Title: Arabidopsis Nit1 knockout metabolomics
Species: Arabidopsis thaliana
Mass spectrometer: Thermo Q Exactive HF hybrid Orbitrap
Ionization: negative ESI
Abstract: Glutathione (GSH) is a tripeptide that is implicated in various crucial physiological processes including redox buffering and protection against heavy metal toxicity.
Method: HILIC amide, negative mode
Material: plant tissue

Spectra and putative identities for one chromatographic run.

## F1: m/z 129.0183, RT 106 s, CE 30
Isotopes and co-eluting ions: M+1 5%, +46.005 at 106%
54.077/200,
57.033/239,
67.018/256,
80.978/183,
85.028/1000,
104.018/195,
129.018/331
The ion is C5H5O4-. (p = 1.00)

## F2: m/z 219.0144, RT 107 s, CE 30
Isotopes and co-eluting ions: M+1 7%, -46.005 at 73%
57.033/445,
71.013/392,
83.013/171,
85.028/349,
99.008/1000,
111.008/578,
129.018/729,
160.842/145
The ion is C7H7O8-. (p = 0.99)

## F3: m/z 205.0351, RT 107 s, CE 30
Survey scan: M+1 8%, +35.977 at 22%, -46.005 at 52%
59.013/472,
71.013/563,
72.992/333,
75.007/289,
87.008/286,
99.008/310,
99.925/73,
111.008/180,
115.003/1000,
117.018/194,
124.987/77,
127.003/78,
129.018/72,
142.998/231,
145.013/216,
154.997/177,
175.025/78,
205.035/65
The ion is C7H9O7-. (p = 1.00)

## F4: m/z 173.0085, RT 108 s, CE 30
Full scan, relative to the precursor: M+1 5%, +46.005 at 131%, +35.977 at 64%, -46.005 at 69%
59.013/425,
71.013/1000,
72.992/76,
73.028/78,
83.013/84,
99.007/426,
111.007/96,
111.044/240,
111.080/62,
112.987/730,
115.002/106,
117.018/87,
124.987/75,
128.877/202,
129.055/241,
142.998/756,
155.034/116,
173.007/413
C6H6O6, [M-H]-: Dehydroascorbic acid or an isomer (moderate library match). O=C1OC(C(O)CO)C(=O)C1=O

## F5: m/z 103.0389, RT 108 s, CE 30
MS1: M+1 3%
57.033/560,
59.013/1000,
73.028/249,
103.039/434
The ion is C4H7O3-. (p = 1.00)

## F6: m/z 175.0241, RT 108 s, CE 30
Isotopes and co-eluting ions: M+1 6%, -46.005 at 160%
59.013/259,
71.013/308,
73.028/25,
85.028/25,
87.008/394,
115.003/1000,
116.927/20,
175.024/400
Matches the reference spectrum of Ascorbic acid. Formula C6H8O6, ion [M-H]-, structure C1(O)=C(O)C(C(O)CO)OC1=O. The isomer OCC(O)c1oc(O)c(O)c1O fits about as well.

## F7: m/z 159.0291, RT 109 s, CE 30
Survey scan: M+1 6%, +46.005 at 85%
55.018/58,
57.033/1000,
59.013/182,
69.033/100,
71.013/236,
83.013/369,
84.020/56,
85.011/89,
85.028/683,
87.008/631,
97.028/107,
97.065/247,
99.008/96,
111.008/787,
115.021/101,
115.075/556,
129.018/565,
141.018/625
Best ion formula, uncertain: C6H7O5-. (p = 0.89)

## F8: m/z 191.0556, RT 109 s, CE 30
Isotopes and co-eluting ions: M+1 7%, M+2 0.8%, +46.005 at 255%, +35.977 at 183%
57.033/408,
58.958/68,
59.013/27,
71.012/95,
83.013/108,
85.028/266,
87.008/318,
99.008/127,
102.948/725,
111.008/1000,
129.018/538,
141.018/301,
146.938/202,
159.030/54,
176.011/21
C7H11O6-; most likely C7H12O6 as [M-H]-. No structure assigned. (p = 0.98).
Chance of each structure for C7H12O6 [M-H]-: 4,5-dihydroxy-2-(hydroxymethyl)-6-methoxyoxan-3-one, COC1OC(CO)C(=O)C(O)C1O (18%); 3,4-dihydroxy-6-(hydroxymethyl)-5-methoxyoxan-2-one, COC1C(CO)OC(=O)C(O)C1O (13%); 3,5-dihydroxy-6-(hydroxymethyl)-4-methoxyoxan-2-one, COC1C(O)C(=O)OC(CO)C1O (7%); 2D-5-O-methyl-2,3,5/4,6-pentahydroxycyclohexanone, COC1C(O)C(=O)C(O)C(O)C1O (4%); none of these (58%)

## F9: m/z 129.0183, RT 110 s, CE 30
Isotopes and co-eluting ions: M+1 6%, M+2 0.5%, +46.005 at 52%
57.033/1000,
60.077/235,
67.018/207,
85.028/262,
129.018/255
The ion is C5H5O4-. (p = 0.92)

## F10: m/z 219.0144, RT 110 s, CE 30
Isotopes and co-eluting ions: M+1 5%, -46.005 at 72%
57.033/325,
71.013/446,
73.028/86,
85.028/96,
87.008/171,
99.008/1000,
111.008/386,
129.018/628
The ion is C7H7O8-. (p = 0.99)

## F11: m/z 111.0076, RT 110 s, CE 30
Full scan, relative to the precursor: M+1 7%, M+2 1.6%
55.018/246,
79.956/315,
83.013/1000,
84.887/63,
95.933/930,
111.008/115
The ion is C5H3O3-. Possibly formed in the source. (p = 1.00)

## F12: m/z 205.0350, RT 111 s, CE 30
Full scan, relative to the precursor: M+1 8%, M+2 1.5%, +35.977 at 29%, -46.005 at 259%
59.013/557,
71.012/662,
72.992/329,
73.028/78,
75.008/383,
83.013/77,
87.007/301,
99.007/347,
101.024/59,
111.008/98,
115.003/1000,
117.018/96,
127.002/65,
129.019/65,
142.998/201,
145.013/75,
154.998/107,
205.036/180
The ion is C7H9O7-. (p = 1.00)

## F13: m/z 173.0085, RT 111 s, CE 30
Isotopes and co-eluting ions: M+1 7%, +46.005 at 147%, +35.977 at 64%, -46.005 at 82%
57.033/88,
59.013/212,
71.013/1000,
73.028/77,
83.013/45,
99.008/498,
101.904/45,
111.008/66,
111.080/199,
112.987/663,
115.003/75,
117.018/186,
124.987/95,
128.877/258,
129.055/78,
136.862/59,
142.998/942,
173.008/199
Level 3: C6H6O6 | [M-H]- | Dehydroascorbic acid or isomer | O=C1OC(C(O)CO)C(=O)C1=O

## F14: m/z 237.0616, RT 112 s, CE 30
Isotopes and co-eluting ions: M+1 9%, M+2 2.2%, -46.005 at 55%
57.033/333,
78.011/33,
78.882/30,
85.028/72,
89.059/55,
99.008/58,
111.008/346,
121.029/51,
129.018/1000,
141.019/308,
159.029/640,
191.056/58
The ion is C8H13O8-. (p = 1.00)

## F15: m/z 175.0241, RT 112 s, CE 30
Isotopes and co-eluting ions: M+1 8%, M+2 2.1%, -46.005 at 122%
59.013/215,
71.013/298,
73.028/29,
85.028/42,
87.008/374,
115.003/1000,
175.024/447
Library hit: Ascorbic acid; C6H8O6; [M-H]-; O=C1OC(C(O)CO)C(O)=C1O. Could also be OCC(O)c1oc(O)c(O)c1O.

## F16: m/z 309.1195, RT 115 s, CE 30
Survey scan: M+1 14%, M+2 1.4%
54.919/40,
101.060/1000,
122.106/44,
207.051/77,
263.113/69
The ion is C12H21O9-. (p = 0.94)

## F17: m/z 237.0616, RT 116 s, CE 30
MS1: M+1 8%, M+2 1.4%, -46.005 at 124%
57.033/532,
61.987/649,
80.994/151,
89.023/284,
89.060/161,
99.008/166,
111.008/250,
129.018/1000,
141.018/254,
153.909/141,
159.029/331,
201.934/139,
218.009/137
The ion is C8H13O8-. (p = 1.00)

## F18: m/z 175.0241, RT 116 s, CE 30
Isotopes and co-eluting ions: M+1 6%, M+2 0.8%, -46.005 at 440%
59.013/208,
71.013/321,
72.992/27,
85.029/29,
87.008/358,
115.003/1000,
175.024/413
[M-H]- of Ascorbic acid (C6H8O6); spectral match. O=C1OC(C(O)CO)C(O)=C1O Ambiguous: OCC(O)c1oc(O)c(O)c1O fits too.

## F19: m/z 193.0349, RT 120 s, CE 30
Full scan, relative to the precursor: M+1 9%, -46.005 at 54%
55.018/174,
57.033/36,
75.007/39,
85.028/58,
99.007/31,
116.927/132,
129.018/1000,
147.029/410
The ion is C6H9O7-. (p = 1.00)

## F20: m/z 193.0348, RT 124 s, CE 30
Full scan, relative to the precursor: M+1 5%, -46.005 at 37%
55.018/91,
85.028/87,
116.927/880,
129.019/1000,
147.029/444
The ion is C6H9O7-. (p = 1.00)

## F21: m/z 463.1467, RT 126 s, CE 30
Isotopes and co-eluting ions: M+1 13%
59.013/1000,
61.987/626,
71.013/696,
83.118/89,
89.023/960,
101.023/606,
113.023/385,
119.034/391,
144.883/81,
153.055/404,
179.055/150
The ion is C19H27O13-. (p = 0.99)

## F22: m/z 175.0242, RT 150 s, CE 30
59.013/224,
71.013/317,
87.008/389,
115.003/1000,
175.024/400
[M-H]- of Ascorbic acid (C6H8O6); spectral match. O=C1OC(C(O)CO)C(O)=C1O The isomer OCC(O)c1oc(O)c(O)c1O fits about as well.

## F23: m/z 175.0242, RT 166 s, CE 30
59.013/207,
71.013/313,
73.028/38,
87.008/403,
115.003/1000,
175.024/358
Putatively Ascorbic acid (C6H8O6, [M-H]-): O1C(=O)C(O)=C(O)C1C(O)CO Could also be OCC(O)c1oc(O)c(O)c1O.

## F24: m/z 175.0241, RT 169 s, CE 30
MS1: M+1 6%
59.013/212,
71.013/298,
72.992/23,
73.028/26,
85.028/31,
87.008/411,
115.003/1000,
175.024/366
C6H8O6, seen as [M-H]-. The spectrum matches Ascorbic acid, O=C1OC(C(O)CO)C(O)=C1O (MSI level 2). Alternative with the same formula: OCC(O)c1oc(O)c(O)c1O.

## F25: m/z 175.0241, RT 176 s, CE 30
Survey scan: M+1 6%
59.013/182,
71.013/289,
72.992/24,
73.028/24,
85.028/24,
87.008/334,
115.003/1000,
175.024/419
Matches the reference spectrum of Ascorbic acid. Formula C6H8O6, ion [M-H]-, structure O=C1OC(C(O)CO)C(O)=C1O. The isomer OCC(O)c1oc(O)c(O)c1O fits about as well.

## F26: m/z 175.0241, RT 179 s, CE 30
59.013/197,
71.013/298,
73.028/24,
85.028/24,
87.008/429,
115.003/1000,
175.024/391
C6H8O6, seen as [M-H]-. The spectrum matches Ascorbic acid, O=C1OC(C(O)CO)C(O)=C1O (MSI level 2). Ambiguous: OCC(O)c1oc(O)c(O)c1O fits too.

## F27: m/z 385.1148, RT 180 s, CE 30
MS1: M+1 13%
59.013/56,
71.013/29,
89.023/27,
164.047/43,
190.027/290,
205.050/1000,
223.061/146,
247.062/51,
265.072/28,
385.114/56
C17H21O10-; most likely C17H22O10 as [M-H]-. No structure assigned. Class: Cinnamic acids and derivatives. (p = 1.00).
Chance of each structure for C17H22O10 [M-H]-: Sinapoylhexoside, COc1cc(C=CC(=O)OC2OC(CO)C(O)C(O)C2O)cc(OC)c1O (22%); COc1cc(C=CC(=O)OC2C(O)OC(CO)C(O)C2O)cc(OC)c1O (in silico) (12%); COc1cc(C=CC(=O)OC2C(O)C(O)OC(CO)C2O)cc(OC)c1O (4%); COc1cc(C=CC(=O)OCC2OC(O)C(O)C(O)C2O)cc(OC)c1O (3%); none of these (59%)

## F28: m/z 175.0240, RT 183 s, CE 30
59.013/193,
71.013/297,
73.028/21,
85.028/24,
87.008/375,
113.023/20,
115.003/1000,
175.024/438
Ascorbic acid, C6H8O6, [M-H]-, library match (level 2). SMILES O=C1OC(C(O)CO)C(O)=C1O The spectrum does not separate it from OCC(O)c1oc(O)c(O)c1O.

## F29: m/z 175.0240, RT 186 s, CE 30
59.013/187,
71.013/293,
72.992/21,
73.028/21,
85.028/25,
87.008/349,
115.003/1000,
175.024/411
[M-H]- of Ascorbic acid (C6H8O6); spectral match. O=C1OC(C(O)CO)C(O)=C1O The isomer OCC(O)c1oc(O)c(O)c1O fits about as well.
